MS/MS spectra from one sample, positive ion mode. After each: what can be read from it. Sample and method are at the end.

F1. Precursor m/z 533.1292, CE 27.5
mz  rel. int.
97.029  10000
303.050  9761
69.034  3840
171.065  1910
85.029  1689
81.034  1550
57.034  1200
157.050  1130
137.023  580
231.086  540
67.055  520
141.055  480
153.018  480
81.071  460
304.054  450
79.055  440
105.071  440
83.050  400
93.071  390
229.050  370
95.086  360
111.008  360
Likely formula C25H24O13 ([M+H]+, ion C25H25O13+). Likely class: Flavonoids. Estimated probability 0.98.
Peak formulas, by exact mass: 303.050: C15H11O7+; 231.086: C10H15O6+; 171.065: C8H11O4+; 157.050: C7H9O4+; 153.018: C7H5O4+; 141.055: C7H9O3+; 137.023: C7H5O3+; 105.071: C8H9+; 97.029: C5H5O2+; 85.029: C4H5O2+; 83.050: C5H7O+; 81.071: C6H9+; 81.034: C5H5O+; 79.055: C6H7+; 69.034: C4H5O+; 67.055: C5H7+; 57.034: C3H5O+

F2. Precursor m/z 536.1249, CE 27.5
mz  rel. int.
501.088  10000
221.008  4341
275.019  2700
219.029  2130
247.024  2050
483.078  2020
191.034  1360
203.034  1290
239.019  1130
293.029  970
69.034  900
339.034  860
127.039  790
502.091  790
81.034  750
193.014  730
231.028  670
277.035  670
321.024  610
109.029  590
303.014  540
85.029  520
Best ion formula, uncertain: C20H26NO16+. Estimated probability 0.79.
Peak formulas, by exact mass: 501.088: C20H21O15+ loss of H2O + NH3; 483.078: C20H19O14+ loss of 2 H2O + NH3; 339.034: C14H11O10+; 293.029: C13H9O8+; 277.035: C13H9O7+; 275.019: C13H7O7+; 247.024: C12H7O6+; 239.019: C10H7O7+; 231.028: C12H7O5+; 219.029: C11H7O5+; 203.034: C11H7O4+; 193.014: C9H5O5+; 191.034: C10H7O4+; 127.039: C6H7O3+; 109.029: C6H5O2+; 85.029: C4H5O2+; 81.034: C5H5O+; 69.034: C4H5O+

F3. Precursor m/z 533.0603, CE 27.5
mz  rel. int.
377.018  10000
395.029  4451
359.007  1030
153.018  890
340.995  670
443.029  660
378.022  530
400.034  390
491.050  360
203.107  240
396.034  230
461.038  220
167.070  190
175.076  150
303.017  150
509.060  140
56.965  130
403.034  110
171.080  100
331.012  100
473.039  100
Unknown.

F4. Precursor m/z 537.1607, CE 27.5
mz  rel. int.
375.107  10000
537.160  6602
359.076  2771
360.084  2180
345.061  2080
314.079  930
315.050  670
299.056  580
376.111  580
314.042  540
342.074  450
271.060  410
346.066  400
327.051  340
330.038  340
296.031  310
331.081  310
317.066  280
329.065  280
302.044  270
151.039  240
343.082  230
Likely formula C25H28O13 ([M+H]+, ion C25H29O13+). Estimated probability 0.95.
Peak formulas, by exact mass: 537.160: C25H29O13+ (precursor); 375.107: C19H19O8+; 360.084: C18H16O8+•; 359.076: C18H15O8+; 345.061: C17H13O8+; 315.050: C16H11O7+; 299.056: C16H11O6+; 271.060: C15H11O5+

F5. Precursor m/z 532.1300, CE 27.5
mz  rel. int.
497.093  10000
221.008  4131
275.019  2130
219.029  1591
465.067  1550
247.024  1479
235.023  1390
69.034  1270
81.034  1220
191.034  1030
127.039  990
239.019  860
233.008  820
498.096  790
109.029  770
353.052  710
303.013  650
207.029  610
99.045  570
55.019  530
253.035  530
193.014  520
Likely formula C21H22O15 ([M+NH4]+, ion C21H26NO15+). Estimated probability 0.99.
Peak formulas, by exact mass: 497.093: C21H21O14+ loss of H2O + NH3; 465.067: C20H17O13+ loss of CH9NO2; 353.052: C15H13O10+; 275.019: C13H7O7+; 253.035: C11H9O7+; 247.024: C12H7O6+; 239.019: C10H7O7+; 235.023: C11H7O6+; 219.029: C11H7O5+; 207.029: C10H7O5+; 193.014: C9H5O5+; 191.034: C10H7O4+; 127.039: C6H7O3+; 109.029: C6H5O2+; 99.045: C5H7O2+; 81.034: C5H5O+; 69.034: C4H5O+; 55.019: C3H3O+

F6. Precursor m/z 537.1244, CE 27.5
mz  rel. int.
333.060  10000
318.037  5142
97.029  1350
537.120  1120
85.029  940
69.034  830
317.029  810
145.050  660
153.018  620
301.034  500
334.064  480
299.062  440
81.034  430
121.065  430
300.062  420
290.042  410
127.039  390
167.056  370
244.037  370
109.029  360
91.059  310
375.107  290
Likely formula C24H24O14 ([M+H]+, ion C24H25O14+). Likely class: Flavonoids. Estimated probability 0.99.
Peak formulas, by exact mass: 537.120: C24H25O14+ (precursor); 333.060: C16H13O8+; 318.037: C15H10O8+•; 317.029: C15H9O8+; 301.034: C15H9O7+; 299.062: C9H15O11+; 153.018: C7H5O4+; 145.050: C6H9O4+; 121.065: C8H9O+; 97.029: C5H5O2+; 85.029: C4H5O2+; 81.034: C5H5O+; 69.034: C4H5O+

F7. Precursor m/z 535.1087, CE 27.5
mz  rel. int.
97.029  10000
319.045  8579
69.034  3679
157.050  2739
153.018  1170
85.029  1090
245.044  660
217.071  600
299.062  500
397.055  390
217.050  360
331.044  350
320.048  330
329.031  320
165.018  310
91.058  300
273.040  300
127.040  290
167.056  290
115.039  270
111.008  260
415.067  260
Likely formula C24H22O14 ([M+H]+, ion C24H23O14+). Likely class: Flavonoids. Estimated probability 0.99.
Peak formulas, by exact mass: 319.045: C15H11O8+; 245.044: C13H9O5+; 217.071: C9H13O6+; 157.050: C7H9O4+; 153.018: C7H5O4+; 97.029: C5H5O2+; 85.029: C4H5O2+; 69.034: C4H5O+

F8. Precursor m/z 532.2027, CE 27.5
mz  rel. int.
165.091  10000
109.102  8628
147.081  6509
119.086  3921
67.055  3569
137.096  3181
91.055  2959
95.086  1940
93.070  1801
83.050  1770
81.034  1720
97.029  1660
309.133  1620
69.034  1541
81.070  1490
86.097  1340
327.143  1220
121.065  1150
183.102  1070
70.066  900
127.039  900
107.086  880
Likely formula C23H30O13 ([M+NH4]+, ion C23H34NO13+). Estimated probability 0.99.
Peak formulas, by exact mass: 327.143: C16H23O7+; 309.133: C16H21O6+; 183.102: C10H15O3+; 165.091: C10H13O2+; 147.081: C10H11O+; 137.096: C9H13O+; 127.039: C6H7O3+; 121.065: C8H9O+; 119.086: C9H11+; 109.102: C8H13+; 107.086: C8H11+; 97.029: C5H5O2+; 95.086: C7H11+; 93.070: C7H9+; 91.055: C7H7+; 83.050: C5H7O+; 81.070: C6H9+; 81.034: C5H5O+; 69.034: C4H5O+; 67.055: C5H7+

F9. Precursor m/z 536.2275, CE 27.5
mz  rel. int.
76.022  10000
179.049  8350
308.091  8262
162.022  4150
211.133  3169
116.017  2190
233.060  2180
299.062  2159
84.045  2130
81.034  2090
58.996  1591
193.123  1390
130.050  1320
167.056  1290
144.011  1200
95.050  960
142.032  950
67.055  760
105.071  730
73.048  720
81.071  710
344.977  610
Likely formula C22H37N3O10S ([M+H]+, ion C22H38N3O10S+). Estimated probability 0.97.
Peak formulas, by exact mass: 308.091: C10H18N3O6S+; 211.133: C12H19O3+; 193.123: C12H17O2+; 167.056: C5H11O6+; 162.022: C5H8NO3S+; 144.011: C5H6NO2S+; 142.032: C6H8NOS+; 130.050: C5H8NO3+; 116.017: C4H6NOS+; 105.071: C8H9+; 95.050: C6H7O+; 84.045: C4H6NO+; 81.071: C6H9+; 81.034: C5H5O+; 76.022: C2H6NS+; 67.055: C5H7+; 58.996: C2H3S+

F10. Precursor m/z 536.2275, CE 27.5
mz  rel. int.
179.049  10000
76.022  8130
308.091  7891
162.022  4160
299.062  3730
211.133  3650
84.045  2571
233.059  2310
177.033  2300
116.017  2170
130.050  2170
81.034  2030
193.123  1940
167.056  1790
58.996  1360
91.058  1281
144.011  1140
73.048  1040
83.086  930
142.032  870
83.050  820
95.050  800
Likely formula C22H37N3O10S ([M+H]+, ion C22H38N3O10S+). Likely class: Carboxylic acids and derivatives. Estimated probability 0.96.
Peak formulas, by exact mass: 308.091: C10H18N3O6S+; 211.133: C12H19O3+; 193.123: C12H17O2+; 167.056: C5H11O6+; 162.022: C5H8NO3S+; 144.011: C5H6NO2S+; 142.032: C6H8NOS+; 130.050: C5H8NO3+; 116.017: C4H6NOS+; 95.050: C6H7O+; 91.058: C4H11S+; 84.045: C4H6NO+; 83.086: C6H11+; 83.050: C5H7O+; 81.034: C5H5O+; 76.022: C2H6NS+; 58.996: C2H3S+

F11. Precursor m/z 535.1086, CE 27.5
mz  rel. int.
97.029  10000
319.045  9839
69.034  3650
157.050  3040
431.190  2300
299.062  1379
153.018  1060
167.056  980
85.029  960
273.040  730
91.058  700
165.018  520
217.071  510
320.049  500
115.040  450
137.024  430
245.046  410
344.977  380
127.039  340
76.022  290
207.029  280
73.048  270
Likely formula C24H22O14 ([M+H]+, ion C24H23O14+). Estimated probability 0.98.
Peak formulas, by exact mass: 319.045: C15H11O8+; 299.062: C9H15O11+; 273.040: C14H9O6+; 245.046: C13H9O5+; 217.071: C9H13O6+; 167.056: C5H11O6+; 165.018: C8H5O4+; 157.050: C7H9O4+; 153.018: C7H5O4+; 137.024: C7H5O3+; 115.040: C5H7O3+; 97.029: C5H5O2+; 85.029: C4H5O2+; 69.034: C4H5O+

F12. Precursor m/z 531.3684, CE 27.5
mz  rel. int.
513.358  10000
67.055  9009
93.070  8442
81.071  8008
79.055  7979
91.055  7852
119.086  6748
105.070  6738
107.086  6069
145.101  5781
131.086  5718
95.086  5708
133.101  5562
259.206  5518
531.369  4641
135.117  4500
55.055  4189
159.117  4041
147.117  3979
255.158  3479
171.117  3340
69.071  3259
Ion formula C32H51O6+; adduct and structure open. Estimated probability 0.96.
Peak formulas, by exact mass: 531.369: C32H51O6+ (precursor); 513.358: C32H49O5+ loss of H2O; 259.206: C18H27O+; 171.117: C13H15+; 159.117: C12H15+; 147.117: C11H15+; 145.101: C11H13+; 135.117: C10H15+; 133.101: C10H13+; 131.086: C10H11+; 119.086: C9H11+; 107.086: C8H11+; 105.070: C8H9+; 95.086: C7H11+; 93.070: C7H9+; 91.055: C7H7+; 81.071: C6H9+; 79.055: C6H7+; 69.071: C5H9+; 67.055: C5H7+; 55.055: C4H7+

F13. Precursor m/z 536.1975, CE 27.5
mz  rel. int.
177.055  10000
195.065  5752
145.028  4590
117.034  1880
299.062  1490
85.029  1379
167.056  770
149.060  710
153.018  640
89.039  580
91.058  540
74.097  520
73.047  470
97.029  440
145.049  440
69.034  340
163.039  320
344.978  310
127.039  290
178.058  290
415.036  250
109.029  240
Ion formula C22H34NO14+; adduct and structure open. Likely class: Cinnamic acids and derivatives. Estimated probability 1.00.
Peak formulas, by exact mass: 299.062: C9H15O11+; 195.065: C10H11O4+; 177.055: C10H9O3+; 167.056: C5H11O6+; 153.018: C7H5O4+; 149.060: C9H9O2+; 145.049: C6H9O4+; 145.028: C9H5O2+; 117.034: C8H5O+; 97.029: C5H5O2+; 89.039: C7H5+; 85.029: C4H5O2+

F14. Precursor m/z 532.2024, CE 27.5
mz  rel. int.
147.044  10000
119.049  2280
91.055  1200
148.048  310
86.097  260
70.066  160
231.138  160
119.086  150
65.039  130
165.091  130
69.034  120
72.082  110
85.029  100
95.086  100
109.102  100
Best ion formula, uncertain: C23H34NO13+. Estimated probability 0.83.
Peak formulas, by exact mass: 147.044: C9H7O2+; 119.049: C8H7O+; 91.055: C7H7+

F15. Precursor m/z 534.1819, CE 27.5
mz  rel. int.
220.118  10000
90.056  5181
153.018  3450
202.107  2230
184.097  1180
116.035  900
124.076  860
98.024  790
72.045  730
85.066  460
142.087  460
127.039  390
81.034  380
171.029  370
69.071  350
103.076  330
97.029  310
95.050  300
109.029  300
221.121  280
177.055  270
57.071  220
Ion formula C22H32NO14+; adduct and structure open. Estimated probability 1.00.
Peak formulas, by exact mass: 220.118: C9H18NO5+; 202.107: C9H16NO4+; 184.097: C9H14NO3+; 153.018: C7H5O4+; 142.087: C7H12NO2+; 124.076: C7H10NO+; 116.035: C4H6NO3+; 98.024: C4H4NO2+; 90.056: C3H8NO2+; 85.066: C5H9O+; 72.045: C3H6NO+

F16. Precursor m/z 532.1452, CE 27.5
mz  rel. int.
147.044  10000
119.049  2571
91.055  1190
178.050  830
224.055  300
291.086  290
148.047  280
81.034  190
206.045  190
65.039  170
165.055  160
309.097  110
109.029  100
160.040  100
Ion formula C25H26NO12+; adduct and structure open. Estimated probability 0.99.
Peak formulas, by exact mass: 178.050: C9H8NO3+; 147.044: C9H7O2+; 119.049: C8H7O+; 91.055: C7H7+

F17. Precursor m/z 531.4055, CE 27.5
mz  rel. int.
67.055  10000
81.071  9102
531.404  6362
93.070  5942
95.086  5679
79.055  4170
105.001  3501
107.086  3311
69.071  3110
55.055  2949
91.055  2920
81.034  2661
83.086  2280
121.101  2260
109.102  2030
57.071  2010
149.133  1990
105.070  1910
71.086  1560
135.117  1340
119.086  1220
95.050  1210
Ion formula C33H55O5+; adduct and structure open. Estimated probability 0.99.
Peak formulas, by exact mass: 531.404: C33H55O5+ (precursor); 149.133: C11H17+; 135.117: C10H15+; 121.101: C9H13+; 119.086: C9H11+; 109.102: C8H13+; 107.086: C8H11+; 105.070: C8H9+; 95.086: C7H11+; 95.050: C6H7O+; 93.070: C7H9+; 91.055: C7H7+; 83.086: C6H11+; 81.071: C6H9+; 81.034: C5H5O+; 79.055: C6H7+; 71.086: C5H11+; 69.071: C5H9+; 67.055: C5H7+; 57.071: C4H9+; 55.055: C4H7+

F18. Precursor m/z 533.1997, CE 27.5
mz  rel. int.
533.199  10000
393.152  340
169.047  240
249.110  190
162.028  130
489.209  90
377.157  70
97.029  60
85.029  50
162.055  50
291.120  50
Likely formula C25H34O11 ([M+Na]+, ion C25H34NaO11+). Estimated probability 0.98.
Peak formulas, by exact mass: 533.199: C25H34NaO11+ (precursor); 489.209: C24H34NaO9+ loss of CO2; 393.152: C18H26NaO8+; 377.157: C18H26NaO7+; 291.120: C14H20NaO5+; 249.110: C12H18NaO4+; 169.047: C6H10NaO4+; 162.028: C7H7NaO3+•; 97.029: C5H5O2+; 85.029: C4H5O2+

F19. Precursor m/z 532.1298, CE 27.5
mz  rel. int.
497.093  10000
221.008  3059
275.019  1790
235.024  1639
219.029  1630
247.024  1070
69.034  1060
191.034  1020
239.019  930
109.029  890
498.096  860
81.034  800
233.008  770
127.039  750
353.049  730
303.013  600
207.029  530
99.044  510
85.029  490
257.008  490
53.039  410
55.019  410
Likely formula C21H22O15 ([M+NH4]+, ion C21H26NO15+). Estimated probability 0.99.
Peak formulas, by exact mass: 497.093: C21H21O14+ loss of H2O + NH3; 275.019: C13H7O7+; 247.024: C12H7O6+; 239.019: C10H7O7+; 235.024: C11H7O6+; 219.029: C11H7O5+; 207.029: C10H7O5+; 191.034: C10H7O4+; 127.039: C6H7O3+; 109.029: C6H5O2+; 99.044: C5H7O2+; 85.029: C4H5O2+; 81.034: C5H5O+; 69.034: C4H5O+; 55.019: C3H3O+; 53.039: C4H5+

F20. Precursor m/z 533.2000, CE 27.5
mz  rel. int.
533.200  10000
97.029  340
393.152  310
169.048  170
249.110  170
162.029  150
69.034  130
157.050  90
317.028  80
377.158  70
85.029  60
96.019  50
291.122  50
Likely formula C25H34O11 ([M+Na]+, ion C25H34NaO11+). Estimated probability 0.97.
Peak formulas, by exact mass: 533.200: C25H34NaO11+ (precursor); 393.152: C18H26NaO8+; 377.158: C18H26NaO7+; 317.028: C13H10NaO8+; 291.122: C14H20NaO5+; 249.110: C12H18NaO4+; 169.048: C6H10NaO4+; 162.029: C7H7NaO3+•; 157.050: C7H9O4+; 97.029: C5H5O2+; 85.029: C4H5O2+; 69.034: C4H5O+

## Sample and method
Source given for the study: Persicaria chinensis
Acquired on: Q Exactive
Study: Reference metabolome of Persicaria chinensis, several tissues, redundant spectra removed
